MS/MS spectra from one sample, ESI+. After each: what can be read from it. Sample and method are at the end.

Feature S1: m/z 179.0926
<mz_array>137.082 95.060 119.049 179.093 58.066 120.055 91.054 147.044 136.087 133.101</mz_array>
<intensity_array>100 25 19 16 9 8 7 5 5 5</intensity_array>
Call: Main product ions: 137.082 C6H9N4+, 136.087 C7H10N3+, 95.060 C5H7N2+, 58.066 C3H8N+. Ion formula C8H11N4O+; adduct and structure open. It comes off at 366 s.

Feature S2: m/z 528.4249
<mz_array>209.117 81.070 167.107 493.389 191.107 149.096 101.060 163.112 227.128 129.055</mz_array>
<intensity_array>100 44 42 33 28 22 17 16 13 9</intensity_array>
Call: Fragments: 209.117 C12H17O3+, 81.070 C6H9+. Likely formula C30H54O6 ([M+NH4]+, ion C30H58NO6+). It comes off at 366 s.

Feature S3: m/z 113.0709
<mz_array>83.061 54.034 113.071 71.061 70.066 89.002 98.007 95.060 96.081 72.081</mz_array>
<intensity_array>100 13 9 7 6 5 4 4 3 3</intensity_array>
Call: Assigned ions: 83.061 C4H7N2+, 71.061 C3H7N2+, 70.066 C4H8N+, 54.034 C3H4N+. Ion formula C5H9N2O+; adduct and structure open. It comes off at 368 s.
Chance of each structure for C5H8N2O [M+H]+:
0.24 2H-pyrimidin-1-ylmethanol, OCN1C=CC=NC1
0.03 N#CCCN1COC1 (in silico)
0.73 other

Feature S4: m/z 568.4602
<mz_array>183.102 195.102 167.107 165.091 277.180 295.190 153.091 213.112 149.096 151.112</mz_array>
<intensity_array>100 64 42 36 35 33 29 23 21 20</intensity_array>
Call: Fragments: 295.190 C17H27O4+, 277.180 C17H25O3+, 195.102 C11H15O3+, 183.102 C10H15O3+, 167.107 C10H15O2+, 165.091 C10H13O2+. Likely formula C33H58O6 ([M+NH4]+, ion C33H62NO6+). It comes off at 369 s.

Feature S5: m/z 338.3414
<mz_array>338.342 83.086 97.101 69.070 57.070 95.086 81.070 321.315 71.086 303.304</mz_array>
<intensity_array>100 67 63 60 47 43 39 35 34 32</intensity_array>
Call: Assigned ions: 97.101 C7H13+, 83.086 C6H11+, 69.070 C5H9+. Ion formula C22H44NO+; adduct and structure open. Likely class: Fatty Acyls. It comes off at 371 s.

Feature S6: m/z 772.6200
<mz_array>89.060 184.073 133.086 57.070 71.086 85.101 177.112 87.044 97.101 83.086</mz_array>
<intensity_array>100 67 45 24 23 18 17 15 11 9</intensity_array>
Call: Fragments: 184.073 C5H15NO4P+, 71.086 C5H11+, 57.070 C4H9+. [M+H]+ of PC O-36:2, C44H86NO7P (rule-based lipid annotation). Only the total of carbons and double bonds is known. It comes off at 373 s.

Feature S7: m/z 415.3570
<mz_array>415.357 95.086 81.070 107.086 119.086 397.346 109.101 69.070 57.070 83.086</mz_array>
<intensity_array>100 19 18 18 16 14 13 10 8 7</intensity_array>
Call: Main product ions: 107.086 C8H11+, 95.086 C7H11+, 81.070 C6H9+. Ion formula C28H47O2+; adduct and structure open. Likely class: Steroids and steroid derivatives. It comes off at 373 s.

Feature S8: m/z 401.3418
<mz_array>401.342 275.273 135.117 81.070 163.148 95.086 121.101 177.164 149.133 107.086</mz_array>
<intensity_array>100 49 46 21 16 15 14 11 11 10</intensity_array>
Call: Fragment formulas: 275.273 C20H35+, 135.117 C10H15+, 81.070 C6H9+. Ion formula C27H45O2+; adduct and structure open. It comes off at 374 s.

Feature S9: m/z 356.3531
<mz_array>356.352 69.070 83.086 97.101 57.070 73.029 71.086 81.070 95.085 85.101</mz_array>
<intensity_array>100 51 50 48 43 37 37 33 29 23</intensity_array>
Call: Assigned ions: 97.101 C7H13+, 83.086 C6H11+, 81.070 C6H9+, 71.086 C5H11+, 69.070 C5H9+, 57.070 C4H9+. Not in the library, but it fragments like FA 22:1 offset by +17.0265 = +H3N. Ion formula C22H46NO2+. Reads as ammonia added, most simply the ammonium adduct of the same compound. The formula is firmer than the structure. It comes off at 374 s.

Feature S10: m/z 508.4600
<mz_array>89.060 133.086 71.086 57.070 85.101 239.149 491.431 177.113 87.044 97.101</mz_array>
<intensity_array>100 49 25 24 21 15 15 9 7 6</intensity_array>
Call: Assigned ions: 85.101 C6H13+, 71.086 C5H11+, 57.070 C4H9+. Likely formula C28H58O6 ([M+NH4]+, ion C28H62NO6+). It comes off at 375 s.
Chance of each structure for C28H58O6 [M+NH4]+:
0.49 2-[2-[2-[2-(2-octadecoxyethoxy)ethoxy]ethoxy]ethoxy]ethanol, CCCCCCCCCCCCCCCCCCOCCOCCOCCOCCOCCO
0.51 other

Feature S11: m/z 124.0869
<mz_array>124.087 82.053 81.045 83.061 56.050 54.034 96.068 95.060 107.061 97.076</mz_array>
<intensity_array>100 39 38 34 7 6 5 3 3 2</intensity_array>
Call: Peaks explained: 83.061 C4H7N2+, 81.045 C4H5N2+, 56.050 C3H6N+. Ion formula C6H10N3+; adduct and structure open. It comes off at 376 s.

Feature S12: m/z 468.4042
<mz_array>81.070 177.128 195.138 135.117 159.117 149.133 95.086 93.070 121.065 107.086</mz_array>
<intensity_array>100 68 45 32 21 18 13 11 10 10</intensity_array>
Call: Fragment formulas: 195.138 C12H19O2+, 177.128 C12H17O+, 81.070 C6H9+. Likely formula C28H50O4 ([M+NH4]+, ion C28H54NO4+). It comes off at 376 s.

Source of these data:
Source: Homo sapiens
MS platform: Q Exactive
Preparation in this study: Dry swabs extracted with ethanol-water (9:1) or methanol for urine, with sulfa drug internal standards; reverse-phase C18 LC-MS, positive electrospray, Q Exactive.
This injection: extract: ethanol-water (9:1); material: oral cavity; clinical group: healthy; method: C18 positive ESI, Q Exactive
Title: Amerindians UrbanizationGradient
Keywords: feces, urine, skin, urban
Repository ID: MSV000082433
